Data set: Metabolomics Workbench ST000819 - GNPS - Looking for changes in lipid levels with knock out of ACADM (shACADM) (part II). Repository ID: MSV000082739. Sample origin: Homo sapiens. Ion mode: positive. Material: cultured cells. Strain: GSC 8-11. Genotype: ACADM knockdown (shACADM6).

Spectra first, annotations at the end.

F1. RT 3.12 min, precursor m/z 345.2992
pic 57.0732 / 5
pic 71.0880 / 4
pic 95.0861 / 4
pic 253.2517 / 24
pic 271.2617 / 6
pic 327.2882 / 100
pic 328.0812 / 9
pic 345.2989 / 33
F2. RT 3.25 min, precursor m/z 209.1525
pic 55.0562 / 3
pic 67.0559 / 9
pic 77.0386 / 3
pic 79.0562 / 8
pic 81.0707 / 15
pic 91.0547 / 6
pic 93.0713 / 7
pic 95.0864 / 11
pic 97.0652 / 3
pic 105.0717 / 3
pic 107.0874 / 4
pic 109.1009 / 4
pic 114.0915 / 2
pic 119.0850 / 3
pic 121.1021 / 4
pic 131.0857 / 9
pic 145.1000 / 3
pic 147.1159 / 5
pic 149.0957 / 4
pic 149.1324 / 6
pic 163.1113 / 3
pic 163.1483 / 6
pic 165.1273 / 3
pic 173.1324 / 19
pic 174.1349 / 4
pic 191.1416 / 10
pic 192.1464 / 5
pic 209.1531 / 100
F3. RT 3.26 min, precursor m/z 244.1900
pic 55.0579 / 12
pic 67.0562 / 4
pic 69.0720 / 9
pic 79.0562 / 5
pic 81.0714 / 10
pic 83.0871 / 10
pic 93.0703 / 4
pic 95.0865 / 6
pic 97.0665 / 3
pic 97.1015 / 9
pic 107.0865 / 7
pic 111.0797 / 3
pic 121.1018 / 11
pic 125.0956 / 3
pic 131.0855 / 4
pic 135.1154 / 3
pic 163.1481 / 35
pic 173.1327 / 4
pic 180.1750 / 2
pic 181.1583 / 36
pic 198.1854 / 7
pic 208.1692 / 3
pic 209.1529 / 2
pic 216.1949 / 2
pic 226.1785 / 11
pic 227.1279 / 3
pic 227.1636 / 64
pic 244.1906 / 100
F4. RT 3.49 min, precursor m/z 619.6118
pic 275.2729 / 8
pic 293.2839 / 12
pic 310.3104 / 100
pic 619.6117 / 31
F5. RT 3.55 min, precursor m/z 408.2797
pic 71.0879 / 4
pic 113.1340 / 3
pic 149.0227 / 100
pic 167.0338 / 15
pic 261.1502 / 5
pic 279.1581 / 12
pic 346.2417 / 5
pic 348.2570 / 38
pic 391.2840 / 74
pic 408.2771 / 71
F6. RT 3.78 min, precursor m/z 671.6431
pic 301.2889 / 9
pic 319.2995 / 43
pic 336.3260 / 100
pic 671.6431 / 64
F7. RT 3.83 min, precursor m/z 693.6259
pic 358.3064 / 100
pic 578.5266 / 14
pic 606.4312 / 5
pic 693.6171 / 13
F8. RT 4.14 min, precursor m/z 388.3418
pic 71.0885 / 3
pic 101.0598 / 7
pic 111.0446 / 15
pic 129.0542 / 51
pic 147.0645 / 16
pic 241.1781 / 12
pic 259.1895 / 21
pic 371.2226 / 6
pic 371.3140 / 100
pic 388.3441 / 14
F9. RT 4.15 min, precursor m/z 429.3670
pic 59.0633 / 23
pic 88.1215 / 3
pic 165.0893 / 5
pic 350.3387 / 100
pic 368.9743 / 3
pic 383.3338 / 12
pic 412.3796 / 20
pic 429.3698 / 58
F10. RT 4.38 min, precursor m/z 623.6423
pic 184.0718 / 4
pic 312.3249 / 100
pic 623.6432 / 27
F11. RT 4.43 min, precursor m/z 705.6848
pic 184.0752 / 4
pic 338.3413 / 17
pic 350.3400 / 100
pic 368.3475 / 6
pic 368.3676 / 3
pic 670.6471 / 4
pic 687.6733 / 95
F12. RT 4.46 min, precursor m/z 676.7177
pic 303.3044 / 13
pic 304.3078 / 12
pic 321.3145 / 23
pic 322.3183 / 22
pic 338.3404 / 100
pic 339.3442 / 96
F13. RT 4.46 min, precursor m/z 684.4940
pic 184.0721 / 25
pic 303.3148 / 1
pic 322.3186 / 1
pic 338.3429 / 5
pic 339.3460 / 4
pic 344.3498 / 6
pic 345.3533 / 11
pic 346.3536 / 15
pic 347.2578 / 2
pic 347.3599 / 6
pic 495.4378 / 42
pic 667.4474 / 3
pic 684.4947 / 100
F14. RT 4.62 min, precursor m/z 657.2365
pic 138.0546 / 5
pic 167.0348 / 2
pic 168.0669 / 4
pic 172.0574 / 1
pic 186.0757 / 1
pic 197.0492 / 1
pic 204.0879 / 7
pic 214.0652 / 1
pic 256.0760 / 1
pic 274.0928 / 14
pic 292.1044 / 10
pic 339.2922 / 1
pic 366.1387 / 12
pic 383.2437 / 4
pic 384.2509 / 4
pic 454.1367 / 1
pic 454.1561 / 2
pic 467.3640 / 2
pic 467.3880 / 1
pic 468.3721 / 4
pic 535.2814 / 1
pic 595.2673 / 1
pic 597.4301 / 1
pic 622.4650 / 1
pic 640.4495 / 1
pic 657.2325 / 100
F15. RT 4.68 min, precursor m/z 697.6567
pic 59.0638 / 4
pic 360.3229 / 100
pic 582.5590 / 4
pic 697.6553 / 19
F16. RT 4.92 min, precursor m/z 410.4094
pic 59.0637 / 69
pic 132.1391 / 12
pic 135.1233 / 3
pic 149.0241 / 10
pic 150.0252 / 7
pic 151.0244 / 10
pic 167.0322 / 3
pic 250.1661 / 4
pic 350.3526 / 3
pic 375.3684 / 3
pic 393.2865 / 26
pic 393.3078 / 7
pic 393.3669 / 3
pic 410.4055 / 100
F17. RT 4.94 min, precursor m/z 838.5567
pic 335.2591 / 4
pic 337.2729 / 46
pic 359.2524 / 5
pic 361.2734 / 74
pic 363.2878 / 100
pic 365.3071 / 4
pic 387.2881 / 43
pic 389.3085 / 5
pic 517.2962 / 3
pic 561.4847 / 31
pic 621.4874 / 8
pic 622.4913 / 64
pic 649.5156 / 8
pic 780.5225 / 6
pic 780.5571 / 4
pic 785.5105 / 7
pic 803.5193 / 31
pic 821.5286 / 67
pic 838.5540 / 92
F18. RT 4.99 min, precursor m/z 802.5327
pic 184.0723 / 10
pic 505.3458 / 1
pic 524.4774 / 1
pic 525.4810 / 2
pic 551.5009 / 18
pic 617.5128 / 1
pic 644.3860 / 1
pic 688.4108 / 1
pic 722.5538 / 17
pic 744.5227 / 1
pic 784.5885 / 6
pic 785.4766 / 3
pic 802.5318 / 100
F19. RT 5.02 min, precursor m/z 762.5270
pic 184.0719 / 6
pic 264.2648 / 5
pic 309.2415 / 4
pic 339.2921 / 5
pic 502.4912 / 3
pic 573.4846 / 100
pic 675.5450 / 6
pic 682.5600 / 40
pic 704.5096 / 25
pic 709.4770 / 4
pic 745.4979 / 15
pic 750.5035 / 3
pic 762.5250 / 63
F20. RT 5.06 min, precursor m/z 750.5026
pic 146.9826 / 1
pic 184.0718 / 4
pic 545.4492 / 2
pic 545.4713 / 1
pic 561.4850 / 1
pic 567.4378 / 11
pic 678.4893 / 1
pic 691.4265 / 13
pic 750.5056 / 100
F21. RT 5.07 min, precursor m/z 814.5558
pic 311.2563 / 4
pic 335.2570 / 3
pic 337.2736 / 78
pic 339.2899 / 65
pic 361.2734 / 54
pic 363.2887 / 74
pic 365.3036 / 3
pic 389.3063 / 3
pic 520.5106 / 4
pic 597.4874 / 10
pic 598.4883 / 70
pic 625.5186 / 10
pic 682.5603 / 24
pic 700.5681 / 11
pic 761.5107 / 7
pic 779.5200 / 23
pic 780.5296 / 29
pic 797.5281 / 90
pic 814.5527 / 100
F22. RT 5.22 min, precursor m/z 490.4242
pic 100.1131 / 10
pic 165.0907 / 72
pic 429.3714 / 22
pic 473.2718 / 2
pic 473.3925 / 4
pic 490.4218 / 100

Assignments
F1 (345.2992): The ion is C20H41O4+. Likely class: Glycerolipids. Confidence 1.00.
Fragment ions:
- 253.2517 C17H33O+ (loss of C3H8O3)
- 271.2617 C17H35O2+ (loss of C3H6O2)
- 327.2882 C20H39O3+ (loss of H2O)
- 345.2989 precursor
F2 (209.1525): The ion is C13H21O2+. Confidence 1.00.
Fragment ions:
- 77.0386 C6H5+
- 81.0707 C6H9+
- 91.0547 C7H7+
- 95.0864 C7H11+
- 97.0652 C6H9O+
- 109.1009 C8H13+
- 119.0850 C9H11+ (loss of C4H10O2)
- 131.0857 C10H11+ (loss of C3H10O2)
- 145.1000 C11H13+ (loss of C2H8O2)
- 147.1159 C11H15+ (loss of C2H6O2)
- 149.0957 C10H13O+ (loss of C3H8O)
- 149.1324 C11H17+ (loss of C2H4O2)
- 163.1113 C11H15O+ (loss of C2H6O)
- 163.1483 C12H19+ (loss of CH2O2)
- 165.1273 C11H17O+ (loss of C2H4O)
- 173.1324 C13H17+ (loss of 2 H2O)
- 191.1416 C13H19O+ (loss of H2O)
- 209.1531 precursor
F3 (244.1900): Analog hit: Brassylic acid | O=C(O)CCCCCCCCCCCC(=O)O | [M+H]+ | delta -0.9840 | +HN -O. Formula C13H25NO3, [M+H]+. The formula is firmer than the structure.
Fragment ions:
- 93.0703 C7H9+
- 97.1015 C7H13+
- 111.0797 C7H11O+
- 121.1018 C9H13+
- 125.0956 C8H13O+
- 131.0855 C10H11+
- 135.1154 C10H15+
- 163.1481 C12H19+ (loss of CH7NO3)
- 173.1327 C13H17+ (loss of H9NO3)
- 180.1750 C12H22N+ (loss of CH2O2 + H2O)
- 181.1583 C12H21O+ (loss of CH5NO2)
- 198.1854 C12H24NO+ (loss of CH2O2)
- 208.1692 C13H22NO+ (loss of 2 H2O)
- 209.1529 C13H21O2+ (loss of H2O + NH3)
- 226.1785 C13H24NO2+ (loss of H2O)
- 227.1636 C13H23O3+ (loss of NH3)
- 244.1906 precursor
F4 (619.6118): The ion is C40H79N2O2+. Confidence 0.95.
Fragment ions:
- 275.2729 C20H35+
- 293.2839 C20H37O+
- 310.3104 C20H40NO+
- 619.6117 precursor
F5 (408.2797): Unknown.
F6 (671.6431): The ion is C44H83N2O2+. Confidence 0.98.
Fragment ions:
- 301.2889 C22H37+
- 319.2995 C22H39O+
- 336.3260 C22H42NO+
- 671.6431 precursor
F7 (693.6259): The ion is C44H82N2NaO2+. This ion alone may not settle the call.
Fragment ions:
- 358.3064 C22H41NNaO+
- 578.5266 C38H69NNaO+
- 693.6171 precursor
F8 (388.3418): The ion is C22H46NO4+. Likely class: Fatty Acyls. Confidence 1.00.
Fragment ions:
- 101.0598 C5H9O2+
- 111.0446 C6H7O2+
- 129.0542 C6H9O3+
- 147.0645 C6H11O4+
- 259.1895 C14H27O4+
- 371.3140 C22H43O4+ (loss of NH3)
- 388.3441 precursor
F9 (429.3670): The ion is C24H49N2O4+. This ion alone may not settle the call. Confidence 0.92.
Fragment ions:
- 350.3387 C23H44NO+ (loss of CH5NO3)
- 429.3698 precursor
F10 (623.6423): The ion is C40H83N2O2+.
Fragment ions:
- 312.3249 C20H42NO+
- 623.6432 precursor
F11 (705.6848): Formula only (level 4): C45H88N2O3, [M+H]+.
Fragment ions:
- 338.3413 C22H44NO+
- 350.3400 C23H44NO+
- 687.6733 C45H87N2O2+ (loss of H2O)
F12 (676.7177): No confident match or formula.
F13 (684.4940): Lipid: PC O-30:4 (C38H70NO7P, [M+H]+). Sum composition; the individual chains are not resolved.
Fragment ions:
- 184.0721 C5H15NO4P+
- 338.3429 C22H44NO+
- 344.3498 C21H46NO2+
- 347.2578 C22H35O3+
- 495.4378 C31H59O4+
- 684.4947 precursor
F14 (657.2365): The ion is C25H41N2O18+. Likely class: Organooxygen compounds. Confidence 0.98.
Fragment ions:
- 138.0546 C7H8NO2+
- 168.0669 C11H8N2+•
- 186.0757 C8H12NO4+
- 204.0879 C11H12N2O2+•
- 256.0760 C18H10NO+
- 274.0928 C11H16NO7+
- 292.1044 C14H16N2O5+•
- 366.1387 C14H24NO10+
- 383.2437 C21H35O6+
- 454.1367 C13H28NO16+
- 454.1561 C17H28NO13+
- 657.2325 precursor
F15 (697.6567): Lipid FA 22:1 amide (C22H43NO, [2M+Na]+); chains and positions are not fixed. This ion alone may not settle the call. Confidence 0.93.
F16 (410.4094): No annotation.
F17 (838.5567): The ion is C46H81NO10P+. Likely class: Glycerophospholipids.
Fragment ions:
- 335.2591 C21H35O3+
- 337.2729 C21H37O3+
- 361.2734 C23H37O3+
- 363.2878 C23H39O3+
- 387.2881 C25H39O3+
- 561.4847 C36H65O4+
- 785.5105 C46H74O8P+ (loss of 2 H2O + NH3)
- 803.5193 C46H76O9P+ (loss of H2O + NH3)
- 821.5286 C46H78O10P+ (loss of NH3)
- 838.5540 precursor
F18 (802.5327): PC 38:8, C46H76NO8P, [M+H]+; phosphatidylcholine by its class-specific fragments. Only the total of carbons and double bonds is known.
Fragment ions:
- 184.0723 C5H15NO4P+
- 551.5009 C35H67O4+
- 617.5128 C39H69O5+
- 802.5318 precursor
F19 (762.5270): The ion is C40H77NO10P+. Likely class: Glycerophospholipids.
Fragment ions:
- 184.0719 C5H15NO4P+
- 309.2415 C19H33O3+
- 573.4846 C37H65O4+
- 682.5600 C40H76NO7+ (loss of HPO3)
- 745.4979 C40H74O10P+ (loss of NH3)
- 762.5250 precursor
F20 (750.5026): Likely formula C40H74NO8P ([M+Na]+, ion C40H74NNaO8P+). Likely class: Glycerophospholipids. Confidence 0.98.
Fragment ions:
- 691.4265 C37H65NaO8P+ (loss of C3H9N)
- 750.5056 precursor
F21 (814.5558): The ion is C44H81NO10P+. Likely class: Glycerophospholipids.
Fragment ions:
- 311.2563 C19H35O3+
- 337.2736 C21H37O3+
- 339.2899 C21H39O3+
- 361.2734 C23H37O3+
- 363.2887 C23H39O3+
- 520.5106 C34H66NO2+
- 682.5603 C40H76NO7+
- 761.5107 C44H74O8P+ (loss of 2 H2O + NH3)
- 779.5200 C44H76O9P+ (loss of H2O + NH3)
- 780.5296 C44H77O9P+•
- 797.5281 C44H78O10P+ (loss of NH3)
- 814.5527 precursor
F22 (490.4242): The ion is C31H56NO3+. Likely class: Prenol lipids. Confidence 0.96.
Fragment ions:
- 165.0907 C10H13O2+
- 429.3714 C29H49O2+ (loss of C2H7NO)
- 490.4218 precursor
